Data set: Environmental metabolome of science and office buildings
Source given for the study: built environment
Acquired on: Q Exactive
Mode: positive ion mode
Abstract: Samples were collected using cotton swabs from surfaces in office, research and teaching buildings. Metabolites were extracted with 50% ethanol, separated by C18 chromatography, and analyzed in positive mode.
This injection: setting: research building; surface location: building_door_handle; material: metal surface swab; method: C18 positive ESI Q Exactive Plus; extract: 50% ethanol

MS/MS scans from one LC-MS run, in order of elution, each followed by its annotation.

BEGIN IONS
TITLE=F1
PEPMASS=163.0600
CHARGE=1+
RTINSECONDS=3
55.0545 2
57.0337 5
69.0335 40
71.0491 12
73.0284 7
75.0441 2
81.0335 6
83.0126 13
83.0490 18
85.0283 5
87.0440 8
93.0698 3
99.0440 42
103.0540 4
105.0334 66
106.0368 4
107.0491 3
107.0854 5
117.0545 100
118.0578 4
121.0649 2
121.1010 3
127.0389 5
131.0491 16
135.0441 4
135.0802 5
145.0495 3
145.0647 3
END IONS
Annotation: Composition C6H11O5+; not identified further. (p = 0.99).
Peak assignments: 57.0337 C3H5O+ (C3H6O4 lost) | 69.0335 C4H5O+ (C2H6O4 lost) | 71.0491 C4H7O+ (C2H4O4 lost) | 73.0284 C3H5O2+ (C3H6O3 lost) | 81.0335 C5H5O+ (CH6O4 lost) | 83.0126 C4H3O2+ (C2H8O3 lost) | 83.0490 C5H7O+ (CH4O4 lost) | 85.0283 C4H5O2+ (C2H6O3 lost) | 87.0440 C4H7O2+ (C2H4O3 lost) | 99.0440 C5H7O2+ (CH2O2 + H2O lost) | 117.0545 C5H9O3+ (CH2O2 lost) | 127.0389 C6H7O3+ (2 H2O lost)

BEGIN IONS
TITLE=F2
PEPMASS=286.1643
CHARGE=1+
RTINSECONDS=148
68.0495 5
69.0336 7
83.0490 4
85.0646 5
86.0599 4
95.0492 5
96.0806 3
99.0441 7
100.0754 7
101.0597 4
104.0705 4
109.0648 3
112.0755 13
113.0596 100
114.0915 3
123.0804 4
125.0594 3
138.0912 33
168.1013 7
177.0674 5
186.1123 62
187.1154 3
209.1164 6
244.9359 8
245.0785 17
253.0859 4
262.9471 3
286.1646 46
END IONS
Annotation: Composition C14H24NO5+; not identified further. Another ion of the same compound would help confirm this. (p = 0.90).
Peak assignments: 68.0495 C4H6N+ | 69.0336 C4H5O+ | 83.0490 C5H7O+ | 85.0646 C5H9O+ | 95.0492 C6H7O+ (C8H17NO4 lost) | 99.0441 C5H7O2+ (C9H17NO3 lost) | 100.0754 C5H10NO+ (C9H14O4 lost) | 112.0755 C6H10NO+ (C8H14O4 lost) | 113.0596 C6H9O2+ (C8H15NO3 lost) | 138.0912 C8H12NO+ (C6H12O4 lost) | 168.1013 C9H14NO2+ (C5H10O3 lost) | 186.1123 C9H16NO3+ (C5H8O2 lost) | 209.1164 C12H17O3+ (C2H7NO2 lost) | 286.1646 C14H24NO5+ precursor

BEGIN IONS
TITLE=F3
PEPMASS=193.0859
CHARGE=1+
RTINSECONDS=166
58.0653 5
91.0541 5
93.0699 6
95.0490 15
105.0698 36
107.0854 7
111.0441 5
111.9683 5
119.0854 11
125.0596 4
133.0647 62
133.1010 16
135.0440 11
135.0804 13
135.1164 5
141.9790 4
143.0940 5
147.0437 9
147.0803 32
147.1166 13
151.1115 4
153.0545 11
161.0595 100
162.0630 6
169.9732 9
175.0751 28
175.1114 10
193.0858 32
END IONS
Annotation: Level 3: related to the [M+H-H2O]+ ion of Vanylglycol, COc1cc(C(O)CO)ccc1O, with +C2H2 (+26.0157 Da). Ion formula C11H13O3+. The link is tentative.
Peak assignments: 91.0541 C7H7+ (C4H6O3 lost) | 93.0699 C7H9+ (C4H4O3 lost) | 95.0490 C6H7O+ (C5H6O2 lost) | 105.0698 C8H9+ (C3H4O3 lost) | 107.0854 C8H11+ (C3H2O3 lost) | 111.0441 C6H7O2+ (C5H6O lost) | 119.0854 C9H11+ (C2H2O3 lost) | 125.0596 C7H9O2+ (C4H4O lost) | 133.0647 C9H9O+ (C2H4O2 lost) | 135.0440 C8H7O2+ (C3H6O lost) | 135.0804 C9H11O+ (C2H2O2 lost) | 147.0803 C10H11O+ (CH2O2 lost) | 153.0545 C8H9O3+ (C3H4 lost) | 161.0595 C10H9O2+ (CH4O lost) | 175.0751 C11H11O2+ (H2O lost) | 193.0858 C11H13O3+ precursor

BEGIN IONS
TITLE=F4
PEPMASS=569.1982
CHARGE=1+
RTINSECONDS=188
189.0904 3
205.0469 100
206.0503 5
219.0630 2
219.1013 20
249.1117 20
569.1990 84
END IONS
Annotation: C28H34NaO11+; most likely C28H34O11 as [M+Na]+. No structure assigned. (p = 0.99).
Peak assignments: 205.0469 C9H10NaO4+ | 219.1013 C13H15O3+ | 249.1117 C14H17O4+ | 569.1990 C28H34NaO11+ precursor

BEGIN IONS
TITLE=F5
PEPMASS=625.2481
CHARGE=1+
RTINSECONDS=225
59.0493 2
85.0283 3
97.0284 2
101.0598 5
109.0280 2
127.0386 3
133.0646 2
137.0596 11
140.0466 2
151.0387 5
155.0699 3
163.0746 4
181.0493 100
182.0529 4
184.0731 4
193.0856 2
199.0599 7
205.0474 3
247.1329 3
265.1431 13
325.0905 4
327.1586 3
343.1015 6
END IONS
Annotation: C30H41O14+; most likely C30H40O14 as [M+H]+. No structure assigned. (p = 0.96).
Peak assignments: 101.0598 C5H9O2+ | 137.0596 C8H9O2+ | 151.0387 C8H7O3+ | 181.0493 C9H9O4+ | 199.0599 C9H11O5+ | 265.1431 C15H21O4+ | 325.0905 C15H17O8+ | 343.1015 C15H19O9+
Ranked candidates for C30H40O14 [M+H]+: COc1cc(C(=O)OCC2OC(OC3CC4(C)COC(C)(C3)C4(O)C=CC(C)=CC(=O)O)C(O)C(O)C2O)cc(OC)c1O, p=0.22 | something else, p=0.78

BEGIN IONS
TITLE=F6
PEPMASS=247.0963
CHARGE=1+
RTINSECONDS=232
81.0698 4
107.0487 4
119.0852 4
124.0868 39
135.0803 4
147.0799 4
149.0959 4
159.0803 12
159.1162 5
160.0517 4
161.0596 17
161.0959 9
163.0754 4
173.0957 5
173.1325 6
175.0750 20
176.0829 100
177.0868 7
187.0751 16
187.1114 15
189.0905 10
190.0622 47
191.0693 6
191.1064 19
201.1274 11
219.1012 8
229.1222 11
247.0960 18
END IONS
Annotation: Composition C14H15O4+; not identified further. (p = 0.99).
Peak assignments: 81.0698 C6H9+ (C8H6O4 lost) | 107.0487 C7H7O+ (C7H8O3 lost) | 135.0803 C9H11O+ (C5H4O3 lost) | 149.0959 C10H13O+ (C4H2O3 lost) | 159.0803 C11H11O+ (C3H4O3 lost) | 159.1162 C12H15+ (C2O4 lost) | 161.0596 C10H9O2+ (C4H6O2 lost) | 161.0959 C11H13O+ (C3H2O3 lost) | 173.0957 C12H13O+ (C2H2O3 lost) | 175.0750 C11H11O2+ (C3H4O2 lost) | 176.0829 C11H12O2+• | 187.0751 C12H11O2+ (C2H4O2 lost) | 189.0905 C12H13O2+ (C2H2O2 lost) | 190.0622 C11H10O3+• | 191.0693 C11H11O3+ (C3H4O lost) | 191.1064 C12H15O2+ (C2O2 lost) | 219.1012 C13H15O3+ (CO lost) | 247.0960 C14H15O4+ precursor

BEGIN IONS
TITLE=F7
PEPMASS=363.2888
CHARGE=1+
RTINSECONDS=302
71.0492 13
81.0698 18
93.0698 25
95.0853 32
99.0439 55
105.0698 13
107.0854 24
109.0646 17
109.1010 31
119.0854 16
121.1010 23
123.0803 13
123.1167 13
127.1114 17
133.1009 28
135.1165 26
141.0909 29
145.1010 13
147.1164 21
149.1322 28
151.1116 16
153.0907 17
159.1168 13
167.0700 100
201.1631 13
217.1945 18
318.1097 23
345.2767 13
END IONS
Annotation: Ion formula probably C23H39O3+. (p = 0.77).
Peak assignments: 71.0492 C4H7O+ | 81.0698 C6H9+ | 93.0698 C7H9+ | 95.0853 C7H11+ | 99.0439 C5H7O2+ | 105.0698 C8H9+ | 107.0854 C8H11+ | 109.0646 C7H9O+ | 109.1010 C8H13+ | 119.0854 C9H11+ | 121.1010 C9H13+ | 123.0803 C8H11O+ | 123.1167 C9H15+ | 127.1114 C8H15O+ | 133.1009 C10H13+ | 135.1165 C10H15+ | 141.0909 C8H13O2+ | 145.1010 C11H13+ | 147.1164 C11H15+ | 149.1322 C11H17+ | 151.1116 C10H15O+ | 153.0907 C9H13O2+ | 159.1168 C12H15+ | 167.0700 C9H11O3+ (C14H28 lost) | 201.1631 C15H21+ (C8H18O3 lost) | 217.1945 C16H25+ (C7H14O3 lost)

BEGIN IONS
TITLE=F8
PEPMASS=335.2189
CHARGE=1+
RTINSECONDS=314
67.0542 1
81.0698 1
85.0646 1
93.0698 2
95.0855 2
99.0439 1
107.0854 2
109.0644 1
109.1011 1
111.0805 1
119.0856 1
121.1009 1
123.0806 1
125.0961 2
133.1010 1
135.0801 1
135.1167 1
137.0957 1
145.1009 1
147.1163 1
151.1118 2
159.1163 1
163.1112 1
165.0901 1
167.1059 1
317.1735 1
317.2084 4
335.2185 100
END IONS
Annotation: Composition C18H32NaO4+; not identified further. Another ion of the same compound would help confirm this. (p = 0.93).
Peak assignments: 67.0542 C5H7+ | 81.0698 C6H9+ | 85.0646 C5H9O+ | 93.0698 C7H9+ | 95.0855 C7H11+ | 99.0439 C5H7O2+ | 107.0854 C8H11+ | 109.0644 C7H9O+ | 109.1011 C8H13+ | 111.0805 C7H11O+ | 119.0856 C9H11+ | 121.1009 C9H13+ | 123.0806 C8H11O+ | 125.0961 C8H13O+ | 133.1010 C10H13+ | 135.0801 C9H11O+ | 135.1167 C10H15+ | 137.0957 C9H13O+ (C9H19NaO3 lost) | 145.1009 C11H13+ (C7H19NaO4 lost) | 147.1163 C11H15+ (C7H17NaO4 lost) | 151.1118 C10H15O+ (C8H17NaO3 lost) | 159.1163 C12H15+ (C6H17NaO4 lost) | 163.1112 C11H15O+ (C7H17NaO3 lost) | 165.0901 C10H13O2+ (C8H19NaO2 lost) | 167.1059 C10H15O2+ (C8H17NaO2 lost) | 317.2084 C18H30NaO3+ (H2O lost) | 335.2185 C18H32NaO4+ precursor

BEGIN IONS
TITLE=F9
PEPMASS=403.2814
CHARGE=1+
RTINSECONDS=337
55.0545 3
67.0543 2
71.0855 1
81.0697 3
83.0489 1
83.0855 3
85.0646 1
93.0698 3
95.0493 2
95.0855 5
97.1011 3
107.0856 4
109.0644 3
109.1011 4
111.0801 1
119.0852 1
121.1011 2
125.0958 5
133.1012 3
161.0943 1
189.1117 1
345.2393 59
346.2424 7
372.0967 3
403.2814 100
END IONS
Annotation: C23H40NaO4+; most likely C23H40O4 as [M+Na]+. No structure assigned. (p = 0.91).
Peak assignments: 55.0545 C4H7+ | 81.0697 C6H9+ | 83.0855 C6H11+ | 93.0698 C7H9+ | 95.0855 C7H11+ | 97.1011 C7H13+ | 107.0856 C8H11+ | 109.0644 C7H9O+ | 109.1011 C8H13+ | 121.1011 C9H13+ | 125.0958 C8H13O+ | 133.1012 C10H13+ | 345.2393 C20H34NaO3+ (C3H6O lost) | 403.2814 C23H40NaO4+ precursor

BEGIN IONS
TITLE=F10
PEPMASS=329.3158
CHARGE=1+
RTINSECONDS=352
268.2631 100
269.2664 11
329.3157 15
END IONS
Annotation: C19H41N2O2+; most likely C19H40N2O2 as [M+H]+. No structure assigned. (p = 0.91).
Peak assignments: 268.2631 C17H34NO+ (C2H7NO lost) | 329.3157 C19H41N2O2+ precursor
Ranked candidates for C19H40N2O2 [M+H]+: N,N-dimethyl-3-(tetradecanoylamino)propan-1-amine oxide, CCCCCCCCCCCCCC(=O)NCCC[N+](C)(C)[O-], p=0.46 | something else, p=0.54

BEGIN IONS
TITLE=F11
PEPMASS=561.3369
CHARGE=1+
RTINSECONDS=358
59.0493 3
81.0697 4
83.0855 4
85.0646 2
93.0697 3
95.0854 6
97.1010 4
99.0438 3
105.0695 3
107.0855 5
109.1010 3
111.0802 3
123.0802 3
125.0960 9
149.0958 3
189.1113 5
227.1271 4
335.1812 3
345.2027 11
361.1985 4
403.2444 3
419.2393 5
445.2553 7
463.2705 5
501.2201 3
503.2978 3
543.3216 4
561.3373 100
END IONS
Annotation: C30H50NaO8+; most likely C30H50O8 as [M+Na]+. No structure assigned. (p = 0.92).
Peak assignments: 59.0493 C3H7O+ | 81.0697 C6H9+ | 83.0855 C6H11+ | 85.0646 C5H9O+ | 93.0697 C7H9+ | 95.0854 C7H11+ | 97.1010 C7H13+ | 99.0438 C5H7O2+ | 105.0695 C8H9+ | 107.0855 C8H11+ | 109.1010 C8H13+ | 111.0802 C7H11O+ | 123.0802 C8H11O+ | 125.0960 C8H13O+ | 149.0958 C10H13O+ | 189.1113 C9H17O4+ | 227.1271 C12H19O4+ | 345.2027 C19H30NaO4+ | 361.1985 C19H30NaO5+ | 403.2444 C22H36NaO5+ (C8H14O3 lost) | 419.2393 C22H36NaO6+ (C8H14O2 lost) | 445.2553 C24H38NaO6+ (C6H12O2 lost) | 503.2978 C27H44NaO7+ (C3H6O lost) | 561.3373 C30H50NaO8+ precursor

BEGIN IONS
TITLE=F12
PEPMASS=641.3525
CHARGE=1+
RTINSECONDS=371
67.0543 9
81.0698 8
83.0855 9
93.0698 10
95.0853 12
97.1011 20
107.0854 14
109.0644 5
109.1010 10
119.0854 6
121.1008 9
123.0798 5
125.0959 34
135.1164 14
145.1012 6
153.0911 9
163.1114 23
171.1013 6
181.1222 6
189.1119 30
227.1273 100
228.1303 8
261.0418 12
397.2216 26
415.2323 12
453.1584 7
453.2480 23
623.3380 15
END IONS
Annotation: Composition C33H53O12+; not identified further. (p = 0.94).
Peak assignments: 67.0543 C5H7+ | 81.0698 C6H9+ | 83.0855 C6H11+ | 93.0698 C7H9+ | 95.0853 C7H11+ | 97.1011 C7H13+ | 107.0854 C8H11+ | 109.0644 C7H9O+ | 109.1010 C8H13+ | 119.0854 C9H11+ | 121.1008 C9H13+ | 123.0798 C8H11O+ | 125.0959 C8H13O+ | 135.1164 C10H15+ | 145.1012 C11H13+ | 153.0911 C9H13O2+ | 163.1114 C11H15O+ | 171.1013 C9H15O3+ | 181.1222 C11H17O2+ | 189.1119 C9H17O4+ | 227.1273 C12H19O4+ | 397.2216 C21H33O7+ | 415.2323 C21H35O8+ | 453.2480 C24H37O8+ (C9H16O4 lost)
